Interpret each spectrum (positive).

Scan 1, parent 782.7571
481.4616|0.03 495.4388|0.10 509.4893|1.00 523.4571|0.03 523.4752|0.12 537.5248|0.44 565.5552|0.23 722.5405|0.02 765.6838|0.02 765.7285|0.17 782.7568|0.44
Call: Likely formula C49H96O5 ([M+NH4]+, ion C49H100NO5+). Class: Glycerolipids. Eluted at 10.8 min.
Peak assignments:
- 782.7568: C49H100NO5+ precursor
- 765.7285: C49H97O5+ loss of NH3
- 565.5552: C37H73O3+
- 537.5248: C35H69O3+
- 509.4893: C33H65O3+

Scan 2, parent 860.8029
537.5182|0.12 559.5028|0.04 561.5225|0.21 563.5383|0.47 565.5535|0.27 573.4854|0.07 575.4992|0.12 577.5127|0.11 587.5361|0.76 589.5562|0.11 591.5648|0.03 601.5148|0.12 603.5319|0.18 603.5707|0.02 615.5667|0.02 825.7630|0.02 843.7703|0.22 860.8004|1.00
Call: Ion formula C55H106NO5+; adduct and structure open. Class: Glycerolipids. Eluted at 10.9 min.
Peak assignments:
- 860.8004: C55H106NO5+ precursor
- 603.5319: C39H71O4+
- 589.5562: C39H73O3+
- 587.5361: C39H71O3+
- 575.4992: C37H67O4+
- 565.5535: C37H73O3+
- 563.5383: C37H71O3+
- 561.5225: C37H69O3+

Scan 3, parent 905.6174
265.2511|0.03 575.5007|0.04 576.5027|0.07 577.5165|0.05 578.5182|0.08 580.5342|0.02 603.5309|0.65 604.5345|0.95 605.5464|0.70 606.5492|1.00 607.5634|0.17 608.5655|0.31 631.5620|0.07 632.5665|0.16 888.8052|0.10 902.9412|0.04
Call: No annotation. Eluted at 10.9 min.

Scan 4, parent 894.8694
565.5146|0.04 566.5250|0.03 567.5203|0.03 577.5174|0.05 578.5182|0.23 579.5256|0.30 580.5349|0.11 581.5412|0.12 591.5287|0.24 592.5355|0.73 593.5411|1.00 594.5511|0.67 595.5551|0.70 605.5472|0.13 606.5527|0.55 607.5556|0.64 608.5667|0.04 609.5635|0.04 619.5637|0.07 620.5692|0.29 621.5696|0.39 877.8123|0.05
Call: Unknown. Eluted at 10.9 min.

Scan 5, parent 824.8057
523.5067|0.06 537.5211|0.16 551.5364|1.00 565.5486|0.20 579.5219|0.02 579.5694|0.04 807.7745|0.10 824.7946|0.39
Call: Best ion formula, uncertain: C52H106NO5+. Eluted at 11.1 min.
Peak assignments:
- 824.7946: C52H106NO5+ precursor
- 807.7745: C52H103O5+ loss of NH3
- 579.5694: C38H75O3+
- 551.5364: C36H71O3+
- 537.5211: C35H69O3+
- 523.5067: C34H67O3+

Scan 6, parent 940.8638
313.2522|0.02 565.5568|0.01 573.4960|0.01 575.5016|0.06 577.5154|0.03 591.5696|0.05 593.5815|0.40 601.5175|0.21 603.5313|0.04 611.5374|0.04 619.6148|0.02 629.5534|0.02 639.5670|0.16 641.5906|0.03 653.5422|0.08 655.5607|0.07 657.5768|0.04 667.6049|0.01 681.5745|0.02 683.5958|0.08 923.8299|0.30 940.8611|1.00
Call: Likely formula C61H110O5 ([M+NH4]+, ion C61H114NO5+). Class: Glycerolipids. Eluted at 11.2 min.
Peak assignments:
- 940.8611: C61H114NO5+ precursor
- 683.5958: C45H79O4+
- 657.5768: C43H77O4+
- 655.5607: C43H75O4+
- 639.5670: C43H75O3+
- 619.6148: C45H79+
- 611.5374: C41H71O3+
- 603.5313: C39H71O4+
- 601.5175: C39H69O4+
- 593.5815: C39H77O3+
- 591.5696: C39H75O3+
- 577.5154: C37H69O4+
- 575.5016: C37H67O4+
- 313.2522: C22H33O+

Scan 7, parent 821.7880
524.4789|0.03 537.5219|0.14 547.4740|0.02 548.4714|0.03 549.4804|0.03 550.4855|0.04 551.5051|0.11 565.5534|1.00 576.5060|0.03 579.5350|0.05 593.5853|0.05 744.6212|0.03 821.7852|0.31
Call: Best ion formula, uncertain: C53H105O5+. Eluted at 11.2 min.
Peak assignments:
- 821.7852: C53H105O5+ precursor
- 593.5853: C39H77O3+
- 579.5350: C37H71O4+
- 565.5534: C37H73O3+
- 551.5051: C35H67O4+
- 537.5219: C35H69O3+

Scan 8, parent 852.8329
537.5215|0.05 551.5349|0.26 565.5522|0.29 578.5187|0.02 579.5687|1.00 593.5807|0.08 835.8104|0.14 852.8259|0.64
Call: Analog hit: TG O-52:1 | [M+NH4]+ | delta -12.0000 | -C. 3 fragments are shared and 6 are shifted. That gives C54H106O5 ([M+NH4]+). The formula is firmer than the structure. Eluted at 11.3 min.
Peak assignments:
- 852.8259: C54H110NO5+ precursor
- 835.8104: C54H107O5+ loss of NH3
- 579.5687: C38H75O3+
- 565.5522: C37H73O3+
- 551.5349: C36H71O3+

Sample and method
Source: Homo sapiens
Sample metadata: material: plasma
Project: Metabolomics Workbench ST000708 - GNPS - Metabolic effects of weight reduction of very low energy diet vs dietary counseling
Repository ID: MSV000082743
